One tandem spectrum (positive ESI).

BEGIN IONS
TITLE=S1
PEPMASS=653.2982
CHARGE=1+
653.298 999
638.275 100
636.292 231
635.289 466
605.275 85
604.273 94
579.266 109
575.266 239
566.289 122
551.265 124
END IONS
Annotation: Likely formula C37H40N4O7 ([M+H]+, ion C37H41N4O7+). Class: Tetrapyrroles and derivatives. (p = 0.91). Eluted at 4.3 min.
Peak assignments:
653.298 precursor
638.275 C36H38N4O7+•
635.289 C37H39N4O6+
605.275 C36H37N4O5+
575.266 C35H35N4O4+
566.289 C36H40NO5+
551.265 C33H35N4O4+
Ranked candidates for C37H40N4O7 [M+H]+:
0.07 C=Cc1c2[nH]c(c1C)C=C1N=C(C(=C(O)C(=O)OC)C3=NC(=CC4=NC(=C2)C(C)=C4CC)C(C)=C3C(=O)OC)C(CCC(=O)OC)C1C
0.06 C=CC1=C(C)C2=NC1=CC1=NC(=C(CC)C1=CO)C=C1N=C(C(CC(=O)OC)=C3NC(=C2)C(C)C3CCC(=O)OC)C(C(=O)OC)=C1C
0.04 C=Cc1c(C)c2cc3nc(c4c5nc(cc6[nH]c(cc1[nH]2)c(C)c6CC)C(C)=C5C(=O)OC4(OC)C(=O)OC)C(CCC(=O)OC)C3C
0.83 not listed

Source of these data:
Sample origin: Pseudo-nitzschia multistriata
Mass spectrometer: impact HD
Study design: and exo-metabolomes of different Pseudo-nitzschia multistriata diatom strains were profiled by LC-MS/MS. Cell pellets (endometabolome) and culture medium extracts (exometabolome) from many strains were analysed, together with medium blanks and QC runs.
Material: cells (endometabolome)
Data set: Pseudo-nitzschia multistriata
